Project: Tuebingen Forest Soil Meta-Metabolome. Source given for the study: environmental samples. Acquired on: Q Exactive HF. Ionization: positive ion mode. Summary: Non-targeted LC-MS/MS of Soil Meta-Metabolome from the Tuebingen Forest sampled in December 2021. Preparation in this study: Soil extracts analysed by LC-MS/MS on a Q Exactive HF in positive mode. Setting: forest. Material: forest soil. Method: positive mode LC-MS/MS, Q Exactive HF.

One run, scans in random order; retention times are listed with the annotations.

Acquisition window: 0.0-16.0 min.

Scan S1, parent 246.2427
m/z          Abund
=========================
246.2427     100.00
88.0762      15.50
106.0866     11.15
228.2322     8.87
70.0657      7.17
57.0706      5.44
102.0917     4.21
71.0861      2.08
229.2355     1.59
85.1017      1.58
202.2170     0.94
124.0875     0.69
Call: Composition C14H32NO2+; not identified further. It comes off at 5.4 min.
Annotated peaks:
- 246.2427: precursor
- 228.2322: C14H30NO+ loss of H2O
- 202.2170: C12H28NO+ loss of C2H4O
- 85.1017: C6H13+
- 71.0861: C5H11+
- 57.0706: C4H9+

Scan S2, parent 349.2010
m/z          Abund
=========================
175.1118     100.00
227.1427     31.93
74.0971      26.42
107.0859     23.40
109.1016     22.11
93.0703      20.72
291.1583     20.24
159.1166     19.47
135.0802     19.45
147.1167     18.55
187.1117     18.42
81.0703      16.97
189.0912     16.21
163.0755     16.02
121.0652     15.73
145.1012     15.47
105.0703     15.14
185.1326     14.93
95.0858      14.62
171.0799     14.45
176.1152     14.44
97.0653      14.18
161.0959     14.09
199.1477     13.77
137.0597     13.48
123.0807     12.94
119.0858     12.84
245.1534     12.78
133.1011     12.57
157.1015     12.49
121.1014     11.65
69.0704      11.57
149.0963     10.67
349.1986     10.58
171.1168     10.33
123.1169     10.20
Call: Likely formula C20H28O5 ([M+H]+, ion C20H29O5+). It comes off at 6.7 min.
Annotated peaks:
- 349.1986: precursor
- 245.1534: C16H21O2+
- 227.1427: C16H19O+
- 199.1477: C15H19+
- 189.0912: C12H13O2+
- 187.1117: C13H15O+
- 185.1326: C14H17+
- 175.1118: C12H15O+
- 171.1168: C13H15+
- 171.0799: C12H11O+
- 163.0755: C10H11O2+
- 161.0959: C11H13O+
- 159.1166: C12H15+
- 157.1015: C12H13+
- 149.0963: C10H13O+
- 147.1167: C11H15+
- 145.1012: C11H13+
- 137.0597: C8H9O2+
- 135.0802: C9H11O+
- 123.1169: C9H15+
- 123.0807: C8H11O+
- 121.0652: C8H9O+
- 119.0858: C9H11+
- 109.1016: C8H13+
- 107.0859: C8H11+
- 105.0703: C8H9+
- 97.0653: C6H9O+
- 95.0858: C7H11+
- 93.0703: C7H9+
- 81.0703: C6H9+
- 69.0704: C5H9+

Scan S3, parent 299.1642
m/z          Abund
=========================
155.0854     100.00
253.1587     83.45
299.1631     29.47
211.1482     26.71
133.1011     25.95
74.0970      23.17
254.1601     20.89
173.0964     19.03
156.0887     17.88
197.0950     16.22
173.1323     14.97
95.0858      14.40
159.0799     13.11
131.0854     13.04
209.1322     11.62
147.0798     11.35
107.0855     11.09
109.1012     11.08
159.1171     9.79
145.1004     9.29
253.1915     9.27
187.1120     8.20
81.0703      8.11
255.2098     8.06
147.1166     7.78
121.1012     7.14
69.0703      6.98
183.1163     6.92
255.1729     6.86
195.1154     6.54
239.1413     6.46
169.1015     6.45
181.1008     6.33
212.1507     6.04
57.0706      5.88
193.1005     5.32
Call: Composition C19H23O3+; not identified further. It comes off at 5.7 min.
Annotated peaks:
- 299.1631: precursor
- 253.1587: C18H21O+ loss of CH2O2
- 211.1482: C16H19+ loss of C3H4O3
- 209.1322: C16H17+ loss of C3H6O3
- 187.1120: C13H15O+
- 183.1163: C14H15+
- 181.1008: C14H13+
- 173.1323: C13H17+
- 173.0964: C12H13O+
- 169.1015: C13H13+
- 159.1171: C12H15+
- 159.0799: C11H11O+
- 155.0854: C12H11+
- 147.1166: C11H15+
- 147.0798: C10H11O+
- 131.0854: C10H11+
- 109.1012: C8H13+
- 107.0855: C8H11+
- 95.0858: C7H11+
- 81.0703: C6H9+
- 69.0703: C5H9+
- 57.0706: C4H9+
Candidates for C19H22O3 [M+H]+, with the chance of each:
- CC(=O)c1ccc2c(c1)C1C(=O)OCC3(C)CCCC2(C)C13: 7%
- CC(C)c1ccc2c(c1)C(=O)CC1C3(C)CCCC21OC3=O: 4%
- none of these: 89%

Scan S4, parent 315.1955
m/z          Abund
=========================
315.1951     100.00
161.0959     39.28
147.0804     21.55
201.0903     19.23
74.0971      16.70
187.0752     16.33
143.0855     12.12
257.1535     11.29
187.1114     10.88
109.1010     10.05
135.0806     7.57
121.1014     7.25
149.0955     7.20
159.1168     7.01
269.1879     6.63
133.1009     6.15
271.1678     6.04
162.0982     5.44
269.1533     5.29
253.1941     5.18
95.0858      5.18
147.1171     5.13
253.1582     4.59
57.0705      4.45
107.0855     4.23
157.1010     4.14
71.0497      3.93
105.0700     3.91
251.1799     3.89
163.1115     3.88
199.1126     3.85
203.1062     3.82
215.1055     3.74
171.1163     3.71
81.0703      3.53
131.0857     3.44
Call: Composition C20H27O3+; not identified further. It comes off at 6.0 min.
Annotated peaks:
- 315.1951: precursor
- 269.1533: C18H21O2+ loss of C2H6O
- 257.1535: C17H21O2+ loss of C3H6O
- 251.1799: C19H23+ loss of CH2O2 + H2O
- 203.1062: C13H15O2+
- 199.1126: C14H15O+
- 187.1114: C13H15O+
- 187.0752: C12H11O2+
- 171.1163: C13H15+
- 163.1115: C11H15O+
- 161.0959: C11H13O+
- 159.1168: C12H15+
- 157.1010: C12H13+
- 149.0955: C10H13O+
- 147.1171: C11H15+
- 147.0804: C10H11O+
- 143.0855: C11H11+
- 135.0806: C9H11O+
- 131.0857: C10H11+
- 109.1010: C8H13+
- 107.0855: C8H11+
- 105.0700: C8H9+
- 95.0858: C7H11+
- 81.0703: C6H9+
- 71.0497: C4H7O+
- 57.0705: C4H9+

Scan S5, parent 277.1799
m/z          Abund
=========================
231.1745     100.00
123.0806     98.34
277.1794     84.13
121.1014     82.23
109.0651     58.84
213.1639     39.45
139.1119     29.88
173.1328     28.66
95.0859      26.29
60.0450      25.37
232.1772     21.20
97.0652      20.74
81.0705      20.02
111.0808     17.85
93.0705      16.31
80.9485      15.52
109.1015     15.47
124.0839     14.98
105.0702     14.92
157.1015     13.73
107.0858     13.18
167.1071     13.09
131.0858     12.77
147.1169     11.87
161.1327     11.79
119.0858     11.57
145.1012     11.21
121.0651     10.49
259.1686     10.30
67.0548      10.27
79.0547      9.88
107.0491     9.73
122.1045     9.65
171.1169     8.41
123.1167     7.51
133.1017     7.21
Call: Likely formula C17H24O3 ([M+H]+, ion C17H25O3+). It comes off at 5.9 min.
Annotated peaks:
- 277.1794: precursor
- 231.1745: C16H23O+ loss of CH2O2
- 213.1639: C16H21+ loss of CH2O2 + H2O
- 173.1328: C13H17+
- 171.1169: C13H15+
- 167.1071: C10H15O2+
- 161.1327: C12H17+
- 157.1015: C12H13+
- 147.1169: C11H15+
- 145.1012: C11H13+
- 139.1119: C9H15O+
- 131.0858: C10H11+
- 123.1167: C9H15+
- 123.0806: C8H11O+
- 121.0651: C8H9O+
- 119.0858: C9H11+
- 111.0808: C7H11O+
- 109.1015: C8H13+
- 109.0651: C7H9O+
- 107.0858: C8H11+
- 107.0491: C7H7O+
- 105.0702: C8H9+
- 97.0652: C6H9O+
- 95.0859: C7H11+
- 93.0705: C7H9+
- 81.0705: C6H9+
- 79.0547: C6H7+
- 67.0548: C5H7+
Candidates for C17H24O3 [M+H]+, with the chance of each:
- 13-Keto-8(14)-Podocarpen-18-oic acid, CC1(C(=O)O)CCCC2(C)C3CCC(=O)C=C3CCC12: 35%
- none of these: 65%

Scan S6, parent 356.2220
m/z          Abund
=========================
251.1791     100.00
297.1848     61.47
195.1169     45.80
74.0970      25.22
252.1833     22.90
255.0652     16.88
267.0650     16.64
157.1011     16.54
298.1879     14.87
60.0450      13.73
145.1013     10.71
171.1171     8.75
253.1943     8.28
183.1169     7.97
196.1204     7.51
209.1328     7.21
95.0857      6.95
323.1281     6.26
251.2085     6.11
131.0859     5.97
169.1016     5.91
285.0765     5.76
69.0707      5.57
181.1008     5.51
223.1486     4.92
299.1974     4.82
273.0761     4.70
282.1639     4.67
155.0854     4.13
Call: Composition C22H30NO3+; not identified further. It comes off at 5.5 min.
Annotated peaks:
- 297.1848: C20H25O2+ loss of C2H5NO
- 251.1791: C19H23+
- 223.1486: C17H19+
- 209.1328: C16H17+
- 195.1169: C15H15+
- 183.1169: C14H15+
- 181.1008: C14H13+
- 171.1171: C13H15+
- 169.1016: C13H13+
- 157.1011: C12H13+
- 155.0854: C12H11+
- 145.1013: C11H13+
- 131.0859: C10H11+
- 95.0857: C7H11+
- 74.0970: C4H12N+
- 69.0707: C5H9+
- 60.0450: C2H6NO+

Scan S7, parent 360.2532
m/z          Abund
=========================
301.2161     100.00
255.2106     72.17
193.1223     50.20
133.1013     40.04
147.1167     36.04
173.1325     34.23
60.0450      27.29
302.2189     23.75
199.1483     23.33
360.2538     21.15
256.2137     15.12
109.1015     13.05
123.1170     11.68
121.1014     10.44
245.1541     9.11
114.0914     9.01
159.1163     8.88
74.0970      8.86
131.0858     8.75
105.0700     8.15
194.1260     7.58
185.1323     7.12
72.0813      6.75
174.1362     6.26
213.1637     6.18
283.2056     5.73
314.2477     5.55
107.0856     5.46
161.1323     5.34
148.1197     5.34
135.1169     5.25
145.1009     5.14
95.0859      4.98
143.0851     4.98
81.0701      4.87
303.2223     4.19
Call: Likely formula C22H33NO3 ([M+H]+, ion C22H34NO3+). Likely class: Prenol lipids. It comes off at 5.7 min.
Annotated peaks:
- 360.2538: precursor
- 314.2477: C21H32NO+ loss of CH2O2
- 301.2161: C20H29O2+ loss of C2H5NO
- 283.2056: C20H27O+ loss of C2H7NO2
- 255.2106: C19H27+
- 245.1541: C16H21O2+
- 213.1637: C16H21+
- 199.1483: C15H19+
- 193.1223: C12H17O2+
- 185.1323: C14H17+
- 173.1325: C13H17+
- 161.1323: C12H17+
- 159.1163: C12H15+
- 147.1167: C11H15+
- 145.1009: C11H13+
- 143.0851: C11H11+
- 135.1169: C10H15+
- 131.0858: C10H11+
- 123.1170: C9H15+
- 114.0914: C6H12NO+
- 109.1015: C8H13+
- 107.0856: C8H11+
- 105.0700: C8H9+
- 95.0859: C7H11+
- 81.0701: C6H9+
- 74.0970: C4H12N+
- 72.0813: C4H10N+
- 60.0450: C2H6NO+

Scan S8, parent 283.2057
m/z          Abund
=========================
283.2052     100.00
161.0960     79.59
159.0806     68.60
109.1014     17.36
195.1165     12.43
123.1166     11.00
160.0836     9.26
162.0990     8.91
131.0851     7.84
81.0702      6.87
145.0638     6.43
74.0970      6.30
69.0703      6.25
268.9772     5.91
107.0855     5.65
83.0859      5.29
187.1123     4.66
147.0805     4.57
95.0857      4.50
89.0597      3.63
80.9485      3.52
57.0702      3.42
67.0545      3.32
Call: Composition C20H27O+; not identified further. It comes off at 5.4 min.
Annotated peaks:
- 283.2052: precursor
- 195.1165: C15H15+ loss of C5H12O
- 187.1123: C13H15O+ loss of C7H12
- 161.0960: C11H13O+
- 159.0806: C11H11O+
- 147.0805: C10H11O+
- 131.0851: C10H11+
- 123.1166: C9H15+
- 109.1014: C8H13+
- 107.0855: C8H11+
- 95.0857: C7H11+
- 83.0859: C6H11+
- 81.0702: C6H9+
- 69.0703: C5H9+
- 67.0545: C5H7+
- 57.0702: C4H9+

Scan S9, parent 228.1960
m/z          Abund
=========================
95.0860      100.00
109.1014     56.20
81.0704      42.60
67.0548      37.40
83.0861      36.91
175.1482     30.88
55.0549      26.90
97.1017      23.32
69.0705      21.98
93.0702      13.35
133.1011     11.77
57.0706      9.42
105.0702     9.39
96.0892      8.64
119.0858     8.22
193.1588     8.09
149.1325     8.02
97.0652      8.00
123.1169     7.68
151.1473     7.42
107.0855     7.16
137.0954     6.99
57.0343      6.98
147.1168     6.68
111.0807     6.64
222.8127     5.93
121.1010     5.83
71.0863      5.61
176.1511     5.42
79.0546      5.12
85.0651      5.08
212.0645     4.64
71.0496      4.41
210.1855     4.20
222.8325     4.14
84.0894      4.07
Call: Composition C13H26NO2+; not identified further. It comes off at 6.1 min.
Annotated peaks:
- 210.1855: C13H24NO+ loss of H2O
- 193.1588: C13H21O+ loss of H2O + NH3
- 175.1482: C13H19+ loss of 2 H2O + NH3
- 149.1325: C11H17+ loss of C2H9NO2
- 147.1168: C11H15+ loss of C2H11NO2
- 123.1169: C9H15+
- 119.0858: C9H11+
- 111.0807: C7H11O+
- 109.1014: C8H13+
- 107.0855: C8H11+
- 105.0702: C8H9+
- 97.1017: C7H13+
- 97.0652: C6H9O+
- 95.0860: C7H11+
- 93.0702: C7H9+
- 85.0651: C5H9O+
- 83.0861: C6H11+
- 81.0704: C6H9+
- 79.0546: C6H7+
- 71.0863: C5H11+
- 71.0496: C4H7O+
- 69.0705: C5H9+
- 67.0548: C5H7+
- 57.0706: C4H9+
- 57.0343: C3H5O+
- 55.0549: C4H7+

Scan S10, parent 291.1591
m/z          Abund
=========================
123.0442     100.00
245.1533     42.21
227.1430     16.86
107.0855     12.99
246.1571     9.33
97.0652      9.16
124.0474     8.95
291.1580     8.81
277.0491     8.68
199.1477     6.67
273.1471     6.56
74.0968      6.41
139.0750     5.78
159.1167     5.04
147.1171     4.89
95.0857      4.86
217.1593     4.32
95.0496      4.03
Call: Likely formula C17H22O4 ([M+H]+, ion C17H23O4+). It comes off at 5.4 min.
Annotated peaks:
- 291.1580: precursor
- 245.1533: C16H21O2+ loss of CH2O2
- 227.1430: C16H19O+ loss of CH2O2 + H2O
- 217.1593: C15H21O+ loss of C2H2O3
- 199.1477: C15H19+ loss of C2H4O4
- 159.1167: C12H15+
- 147.1171: C11H15+
- 139.0750: C8H11O2+
- 123.0442: C7H7O2+
- 107.0855: C8H11+
- 97.0652: C6H9O+
- 95.0857: C7H11+
- 95.0496: C6H7O+
Candidates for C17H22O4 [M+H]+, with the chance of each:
- CC1(C(=O)O)CCCC2(C)C3CCC(=O)C=C3C(=O)CC12: 11%
- none of these: 89%

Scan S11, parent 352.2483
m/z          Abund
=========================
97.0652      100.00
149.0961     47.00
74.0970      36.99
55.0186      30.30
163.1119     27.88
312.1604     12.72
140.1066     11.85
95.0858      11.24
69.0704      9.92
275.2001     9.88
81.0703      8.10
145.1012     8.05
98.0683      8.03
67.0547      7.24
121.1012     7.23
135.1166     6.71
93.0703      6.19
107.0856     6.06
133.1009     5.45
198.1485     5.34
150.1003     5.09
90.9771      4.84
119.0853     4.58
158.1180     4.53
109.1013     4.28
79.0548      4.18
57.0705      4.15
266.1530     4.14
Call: Composition C20H34NO4+; not identified further. It comes off at 6.4 min.
Annotated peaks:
- 198.1485: C11H20NO2+
- 163.1119: C11H15O+
- 158.1180: C8H16NO2+
- 149.0961: C10H13O+
- 145.1012: C11H13+
- 135.1166: C10H15+
- 119.0853: C9H11+
- 109.1013: C8H13+
- 107.0856: C8H11+
- 97.0652: C6H9O+
- 95.0858: C7H11+
- 93.0703: C7H9+
- 81.0703: C6H9+
- 79.0548: C6H7+
- 69.0704: C5H9+
- 67.0547: C5H7+
- 57.0705: C4H9+
- 55.0186: C3H3O+

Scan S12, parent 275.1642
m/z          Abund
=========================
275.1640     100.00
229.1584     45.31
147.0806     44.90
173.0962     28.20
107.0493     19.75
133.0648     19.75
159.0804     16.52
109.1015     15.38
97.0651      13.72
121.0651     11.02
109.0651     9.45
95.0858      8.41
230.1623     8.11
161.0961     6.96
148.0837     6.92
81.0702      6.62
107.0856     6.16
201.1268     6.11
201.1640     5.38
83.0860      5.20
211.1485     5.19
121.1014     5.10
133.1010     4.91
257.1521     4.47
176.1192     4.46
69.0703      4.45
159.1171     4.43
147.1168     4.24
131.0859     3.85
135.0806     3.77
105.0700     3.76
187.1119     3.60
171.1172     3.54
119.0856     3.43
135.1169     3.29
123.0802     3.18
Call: Likely formula C17H22O3 ([M+H]+, ion C17H23O3+). It comes off at 6.0 min.
Annotated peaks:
- 275.1640: precursor
- 229.1584: C16H21O+ loss of CH2O2
- 211.1485: C16H19+ loss of CH2O2 + H2O
- 201.1640: C15H21+ loss of C2H2O3
- 187.1119: C13H15O+ loss of C4H8O2
- 173.0962: C12H13O+
- 171.1172: C13H15+
- 161.0961: C11H13O+
- 159.1171: C12H15+
- 159.0804: C11H11O+
- 147.1168: C11H15+
- 147.0806: C10H11O+
- 135.1169: C10H15+
- 135.0806: C9H11O+
- 133.0648: C9H9O+
- 131.0859: C10H11+
- 123.0802: C8H11O+
- 121.0651: C8H9O+
- 119.0856: C9H11+
- 109.1015: C8H13+
- 109.0651: C7H9O+
- 107.0856: C8H11+
- 107.0493: C7H7O+
- 105.0700: C8H9+
- 97.0651: C6H9O+
- 95.0858: C7H11+
- 83.0860: C6H11+
- 81.0702: C6H9+
- 69.0703: C5H9+
Candidates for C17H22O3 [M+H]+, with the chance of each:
- Podocarpic acid, CC1(C(=O)O)CCCC2(C)c3cc(O)ccc3CCC12: 54%
- 13-Hydroxy-8,11,13-podocarpatrien-18-oic acid, CC1(C(=O)O)CCCC2(C)c3ccc(O)cc3CCC12: 9%
- CC12CCC(=O)C=C1CCC1C2=CCCC1(C)C(=O)O: 7%
- none of these: 30%
